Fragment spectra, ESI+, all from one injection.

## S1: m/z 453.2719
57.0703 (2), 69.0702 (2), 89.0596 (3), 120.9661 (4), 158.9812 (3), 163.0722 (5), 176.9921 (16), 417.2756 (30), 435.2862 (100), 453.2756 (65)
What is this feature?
Not annotated. tR 7.9 min.

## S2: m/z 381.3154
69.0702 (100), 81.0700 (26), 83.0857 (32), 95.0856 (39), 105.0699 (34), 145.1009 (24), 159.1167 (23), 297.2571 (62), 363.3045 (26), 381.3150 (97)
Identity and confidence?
Ion formula probably C27H41O+. tR 7.9 min.
Structure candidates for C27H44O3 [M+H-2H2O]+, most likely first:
- Paricalcitol, CC(C=CC(C)C(C)(C)O)C1CCC2C(=CC=C3CC(O)CC(O)C3)CCCC21C, p=0.10
- C=C1CCC(O)C(O)C1=CC=C1CCCC2(C)C1CCC2C(C)CCCC(C)(C)O, p=0.05
- CC(C=CCCC(C)(C)O)C1CCC2C(=CC=C3CC(O)CC(O)C3)CCCC21C, p=0.04
- Secalciferol, C=C1CCC(O)CC1=CC=C1CCCC2(C)C1CCC2C(C)CCC(O)C(C)(C)O, p=0.03
- something else, p=0.78
Annotated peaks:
- 381.3150 = precursor
- 363.3045 = C27H39+
- 297.2571 = C22H33+
- 159.1167 = C12H15+
- 145.1009 = C11H13+
- 105.0699 = C8H9+
- 95.0856 = C7H11+
- 83.0857 = C6H11+
- 81.0700 = C6H9+
- 69.0702 = C5H9+

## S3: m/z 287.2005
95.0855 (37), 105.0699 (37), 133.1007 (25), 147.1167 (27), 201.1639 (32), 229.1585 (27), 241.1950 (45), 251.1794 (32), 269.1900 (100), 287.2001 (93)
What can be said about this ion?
The ion is C19H27O2+. tR 7.9 min.
Annotated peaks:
- 287.2001 = precursor
- 269.1900 = C19H25O+
- 251.1794 = C19H23+
- 241.1950 = C18H25+
- 229.1585 = C16H21O+
- 201.1639 = C15H21+
- 147.1167 = C11H15+
- 133.1007 = C10H13+
- 105.0699 = C8H9+
- 95.0855 = C7H11+

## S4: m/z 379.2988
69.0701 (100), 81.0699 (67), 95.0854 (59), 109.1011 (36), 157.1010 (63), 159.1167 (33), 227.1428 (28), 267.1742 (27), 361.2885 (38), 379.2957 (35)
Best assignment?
Ion formula probably C27H39O+. tR 7.8 min.
Annotated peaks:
- 379.2957 = precursor
- 361.2885 = C27H37+
- 267.1742 = C19H23O+
- 227.1428 = C16H19O+
- 159.1167 = C12H15+
- 157.1010 = C12H13+
- 109.1011 = C8H13+
- 95.0854 = C7H11+
- 81.0699 = C6H9+
- 69.0701 = C5H9+

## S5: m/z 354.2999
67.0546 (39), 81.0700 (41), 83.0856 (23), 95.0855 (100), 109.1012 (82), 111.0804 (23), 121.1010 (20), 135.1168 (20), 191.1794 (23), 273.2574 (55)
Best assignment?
The ion is C21H40NO3+. tR 8.1 min.
Annotated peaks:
- 273.2574 = C20H33+
- 191.1794 = C14H23+
- 135.1168 = C10H15+
- 111.0804 = C7H11O+
- 109.1012 = C8H13+
- 95.0855 = C7H11+
- 83.0856 = C6H11+
- 81.0700 = C6H9+
- 67.0546 = C5H7+

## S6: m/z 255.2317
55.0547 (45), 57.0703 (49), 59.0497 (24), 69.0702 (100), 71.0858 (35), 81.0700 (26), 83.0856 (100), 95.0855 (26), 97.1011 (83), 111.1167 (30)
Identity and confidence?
The ion is C16H31O2+. Class: Fatty Acyls. tR 7.8 min.
Annotated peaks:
- 111.1167 = C8H15+
- 97.1011 = C7H13+
- 95.0855 = C7H11+
- 83.0856 = C6H11+
- 81.0700 = C6H9+
- 71.0858 = C5H11+
- 69.0702 = C5H9+
- 59.0497 = C3H7O+
- 57.0703 = C4H9+
- 55.0547 = C4H7+

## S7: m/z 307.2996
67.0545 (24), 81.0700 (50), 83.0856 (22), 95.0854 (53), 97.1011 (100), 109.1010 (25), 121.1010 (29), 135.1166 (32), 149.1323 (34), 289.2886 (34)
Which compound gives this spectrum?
The ion is C21H39O+. tR 7.7 min.
Annotated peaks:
- 289.2886 = C21H37+
- 149.1323 = C11H17+
- 135.1166 = C10H15+
- 109.1010 = C8H13+
- 97.1011 = C7H13+
- 95.0854 = C7H11+
- 83.0856 = C6H11+
- 81.0700 = C6H9+
- 67.0545 = C5H7+

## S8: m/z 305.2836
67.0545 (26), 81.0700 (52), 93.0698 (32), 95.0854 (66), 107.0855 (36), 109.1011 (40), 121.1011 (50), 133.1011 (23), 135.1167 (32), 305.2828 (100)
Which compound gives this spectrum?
The ion is C21H37O+. tR 7.8 min.
Annotated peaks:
- 305.2828 = precursor
- 135.1167 = C10H15+
- 133.1011 = C10H13+
- 109.1011 = C8H13+
- 107.0855 = C8H11+
- 95.0854 = C7H11+
- 93.0698 = C7H9+
- 81.0700 = C6H9+
- 67.0545 = C5H7+

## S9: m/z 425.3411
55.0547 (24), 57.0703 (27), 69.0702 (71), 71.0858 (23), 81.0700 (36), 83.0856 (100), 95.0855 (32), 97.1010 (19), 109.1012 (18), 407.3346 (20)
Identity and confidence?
The ion is C29H45O2+. tR 7.9 min.
Annotated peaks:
- 109.1012 = C8H13+
- 97.1010 = C7H13+
- 95.0855 = C7H11+
- 83.0856 = C6H11+
- 81.0700 = C6H9+
- 71.0858 = C5H11+
- 69.0702 = C5H9+
- 57.0703 = C4H9+
- 55.0547 = C4H7+

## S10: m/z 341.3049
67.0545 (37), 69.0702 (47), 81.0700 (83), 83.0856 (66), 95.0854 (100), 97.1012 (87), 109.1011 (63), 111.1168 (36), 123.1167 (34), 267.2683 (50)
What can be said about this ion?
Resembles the [M+H-H2O]+ spectrum of MG 18:1 (m/z 339.2894); the precursor differs by +H2. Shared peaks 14, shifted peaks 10. That gives C21H41O3+. Suggests two more hydrogens (a reduced form). Treat the relationship as a lead only. tR 7.8 min.
Annotated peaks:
- 267.2683 = C18H35O+
- 123.1167 = C9H15+
- 111.1168 = C8H15+
- 109.1011 = C8H13+
- 97.1012 = C7H13+
- 95.0854 = C7H11+
- 83.0856 = C6H11+
- 81.0700 = C6H9+
- 69.0702 = C5H9+
- 67.0545 = C5H7+

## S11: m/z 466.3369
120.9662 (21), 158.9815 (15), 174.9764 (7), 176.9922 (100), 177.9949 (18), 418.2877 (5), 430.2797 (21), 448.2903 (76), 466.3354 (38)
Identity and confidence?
Unknown. tR 8.0 min.

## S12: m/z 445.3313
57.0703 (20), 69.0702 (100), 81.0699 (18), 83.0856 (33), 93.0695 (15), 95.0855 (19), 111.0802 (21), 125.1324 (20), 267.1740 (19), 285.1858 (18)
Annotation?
Ion C28H45O4+, likely [M+H]+ of C28H44O4; structure open. tR 7.9 min.
Annotated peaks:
- 125.1324 = C9H17+
- 111.0802 = C7H11O+
- 95.0855 = C7H11+
- 93.0695 = C7H9+
- 83.0856 = C6H11+
- 81.0699 = C6H9+
- 69.0702 = C5H9+
- 57.0703 = C4H9+

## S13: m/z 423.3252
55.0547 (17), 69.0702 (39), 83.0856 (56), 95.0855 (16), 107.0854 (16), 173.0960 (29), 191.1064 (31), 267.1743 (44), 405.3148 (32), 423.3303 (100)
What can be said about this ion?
Unassigned. tR 8.0 min.

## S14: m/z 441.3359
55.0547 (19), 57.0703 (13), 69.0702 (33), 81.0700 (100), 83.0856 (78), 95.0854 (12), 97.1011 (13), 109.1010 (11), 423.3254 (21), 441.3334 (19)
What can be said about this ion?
Level 3: related to the [M+H]+ ion of Ergosterol peroxide, CC(C)C(C)C=CC(C)C1CCC2C1(C)CCC1C23C=CC2(CC(O)CCC12C)OO3, with +C (+12.0000 Da). (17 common, 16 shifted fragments) So [M+H]+ of C29H44O3. The formula is firmer than the structure. tR 7.9 min.
Annotated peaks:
- 441.3334 = precursor
- 423.3254 = C29H43O2+
- 109.1010 = C8H13+
- 97.1011 = C7H13+
- 95.0854 = C7H11+
- 83.0856 = C6H11+
- 81.0700 = C6H9+
- 69.0702 = C5H9+
- 57.0703 = C4H9+
- 55.0547 = C4H7+

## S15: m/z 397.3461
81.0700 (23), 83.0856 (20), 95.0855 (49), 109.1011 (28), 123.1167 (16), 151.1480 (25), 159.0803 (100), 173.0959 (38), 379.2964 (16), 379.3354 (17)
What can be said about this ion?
The ion is C28H45O+. tR 7.9 min.
Annotated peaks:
- 379.3354 = C28H43+
- 173.0959 = C12H13O+
- 159.0803 = C11H11O+
- 151.1480 = C11H19+
- 123.1167 = C9H15+
- 109.1011 = C8H13+
- 95.0855 = C7H11+
- 83.0856 = C6H11+
- 81.0700 = C6H9+

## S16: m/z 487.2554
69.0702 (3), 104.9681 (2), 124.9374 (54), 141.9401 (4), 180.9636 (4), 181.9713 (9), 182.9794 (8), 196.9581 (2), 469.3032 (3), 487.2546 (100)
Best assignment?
Not annotated. tR 8.0 min.

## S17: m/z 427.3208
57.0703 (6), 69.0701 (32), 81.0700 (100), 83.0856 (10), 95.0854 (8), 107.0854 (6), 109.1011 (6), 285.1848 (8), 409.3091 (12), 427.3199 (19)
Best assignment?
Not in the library, but it fragments like Ergosterol peroxide (CC(C)C(C)C=CC(C)C1CCC2C1(C)CCC1C23C=CC2(CC(O)CCC12C)OO3) offset by -2.0157 = -H2. 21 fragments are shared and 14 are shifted. Ion C28H43O3+, neutral C28H42O3. Treat the relationship as a lead only. tR 7.9 min.
Annotated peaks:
- 427.3199 = precursor
- 409.3091 = C28H41O2+
- 109.1011 = C8H13+
- 107.0854 = C8H11+
- 95.0854 = C7H11+
- 83.0856 = C6H11+
- 81.0700 = C6H9+
- 69.0701 = C5H9+
- 57.0703 = C4H9+

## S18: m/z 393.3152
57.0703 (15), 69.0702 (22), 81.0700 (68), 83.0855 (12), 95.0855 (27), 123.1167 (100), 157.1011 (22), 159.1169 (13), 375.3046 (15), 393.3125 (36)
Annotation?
The ion is C28H41O+. Class: Steroids and steroid derivatives. tR 8.1 min.
Annotated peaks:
- 393.3125 = precursor
- 375.3046 = C28H39+
- 159.1169 = C12H15+
- 157.1011 = C12H13+
- 123.1167 = C9H15+
- 95.0855 = C7H11+
- 83.0855 = C6H11+
- 81.0700 = C6H9+
- 69.0702 = C5H9+
- 57.0703 = C4H9+

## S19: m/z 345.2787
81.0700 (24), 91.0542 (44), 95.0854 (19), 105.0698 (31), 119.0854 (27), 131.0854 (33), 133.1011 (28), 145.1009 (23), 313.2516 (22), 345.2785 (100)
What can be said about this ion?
The ion is C23H37O2+. tR 7.8 min.
Annotated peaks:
- 345.2785 = precursor
- 313.2516 = C22H33O+
- 145.1009 = C11H13+
- 133.1011 = C10H13+
- 131.0854 = C10H11+
- 119.0854 = C9H11+
- 105.0698 = C8H9+
- 95.0854 = C7H11+
- 91.0542 = C7H7+
- 81.0700 = C6H9+

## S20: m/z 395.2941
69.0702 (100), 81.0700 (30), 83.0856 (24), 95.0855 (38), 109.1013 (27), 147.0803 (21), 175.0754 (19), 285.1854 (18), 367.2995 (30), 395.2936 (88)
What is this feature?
The ion is C27H39O2+. tR 7.8 min.
Annotated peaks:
- 395.2936 = precursor
- 367.2995 = C26H39O+
- 285.1854 = C19H25O2+
- 175.0754 = C11H11O2+
- 147.0803 = C10H11O+
- 109.1013 = C8H13+
- 95.0855 = C7H11+
- 83.0856 = C6H11+
- 81.0700 = C6H9+
- 69.0702 = C5H9+

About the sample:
Source given for the study: environmental samples
Instrument: Q Exactive
Study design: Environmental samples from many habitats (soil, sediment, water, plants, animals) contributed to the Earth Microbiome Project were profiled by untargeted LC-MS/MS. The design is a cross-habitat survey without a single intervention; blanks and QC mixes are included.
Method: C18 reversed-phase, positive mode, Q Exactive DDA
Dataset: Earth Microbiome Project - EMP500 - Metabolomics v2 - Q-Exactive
